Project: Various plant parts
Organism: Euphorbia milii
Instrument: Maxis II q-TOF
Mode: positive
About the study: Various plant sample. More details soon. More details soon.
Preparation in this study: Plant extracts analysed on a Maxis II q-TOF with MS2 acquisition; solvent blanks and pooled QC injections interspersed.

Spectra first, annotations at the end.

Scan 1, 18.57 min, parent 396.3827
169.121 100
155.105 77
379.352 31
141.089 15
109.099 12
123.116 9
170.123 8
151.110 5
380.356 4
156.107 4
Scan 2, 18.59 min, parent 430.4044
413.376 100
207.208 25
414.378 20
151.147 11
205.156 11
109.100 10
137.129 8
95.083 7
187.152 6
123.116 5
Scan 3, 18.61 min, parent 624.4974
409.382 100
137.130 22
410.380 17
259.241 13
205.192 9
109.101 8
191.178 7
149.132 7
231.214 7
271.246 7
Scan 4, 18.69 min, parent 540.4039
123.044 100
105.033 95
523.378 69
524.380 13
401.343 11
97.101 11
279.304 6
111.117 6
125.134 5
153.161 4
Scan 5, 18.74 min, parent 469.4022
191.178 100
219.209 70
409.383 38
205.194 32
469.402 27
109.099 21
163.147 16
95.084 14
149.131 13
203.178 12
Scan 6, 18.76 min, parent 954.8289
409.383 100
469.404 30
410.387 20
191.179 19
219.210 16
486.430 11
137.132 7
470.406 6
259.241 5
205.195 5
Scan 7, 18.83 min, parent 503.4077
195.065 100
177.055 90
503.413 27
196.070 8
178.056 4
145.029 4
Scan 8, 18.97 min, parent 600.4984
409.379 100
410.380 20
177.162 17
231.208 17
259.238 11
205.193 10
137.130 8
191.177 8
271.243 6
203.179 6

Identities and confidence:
1 (396.3827): Level 4: C25H49NO2 | [M+H]+.
Assigned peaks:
  m/z 109.099 C8H13+
  m/z 123.116 C9H15+
  m/z 141.089 C8H13O2+
  m/z 151.110 C10H15O+
  m/z 155.105 C9H15O2+
  m/z 169.121 C10H17O2+
  m/z 379.352 C25H47O2+ (NH3 lost)
2 (430.4044): Ion C29H52NO+; neutral C29H51NO, RDBE 5; structure open.
Assigned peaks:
  m/z 95.083 C7H11+
  m/z 109.100 C8H13+
  m/z 123.116 C9H15+
  m/z 151.147 C11H19+
  m/z 205.156 C14H21O+
  m/z 207.208 C15H27+
  m/z 413.376 C29H49O+ (NH3 lost)
3 (624.4974): Likely formula C40H62O4 ([M+NH4]+, ion C40H66NO4+). Likely class: Prenol lipids. Estimated probability 0.96.
Assigned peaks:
  m/z 109.101 C8H13+
  m/z 137.130 C10H17+
  m/z 191.178 C14H23+
  m/z 259.241 C19H31+
  m/z 409.382 C30H49+
  m/z 410.380 C29H48N+
4 (540.4039): Likely formula C34H50O4 ([M+NH4]+, ion C34H54NO4+). Estimated probability 0.94.
Assigned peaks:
  m/z 97.101 C7H13+
  m/z 105.033 C7H5O+
  m/z 111.117 C8H15+
  m/z 123.044 C7H7O2+
  m/z 125.134 C9H17+
  m/z 279.304 C20H39+
  m/z 401.343 C27H45O2+ (C7H9NO2 lost)
  m/z 523.378 C34H51O4+ (NH3 lost)
5 (469.4022): The ion is C32H53O2+. Likely class: Prenol lipids. Estimated probability 1.00.
Assigned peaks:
  m/z 95.084 C7H11+
  m/z 109.099 C8H13+
  m/z 163.147 C12H19+
  m/z 191.178 C14H23+
  m/z 203.178 C15H23+
  m/z 205.194 C15H25+
  m/z 219.209 C16H27+
  m/z 409.383 C30H49+ (C2H4O2 lost)
  m/z 469.402 C32H53O2+ (precursor)
6 (954.8289): No confident match or formula.
7 (503.4077): The ion is C32H55O4+. Likely class: Cinnamic acids and derivatives. Estimated probability 0.96.
Assigned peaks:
  m/z 177.055 C10H9O3+
  m/z 195.065 C10H11O4+
  m/z 503.413 C32H55O4+ (precursor)
8 (600.4984): Likely formula C38H62O4 ([M+NH4]+, ion C38H66NO4+).
Assigned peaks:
  m/z 177.162 C13H21+
  m/z 191.177 C14H23+
  m/z 203.179 C15H23+
  m/z 205.193 C15H25+
  m/z 231.208 C17H27+
  m/z 271.243 C20H31+
  m/z 409.379 C30H49+ (C8H17NO4 lost)
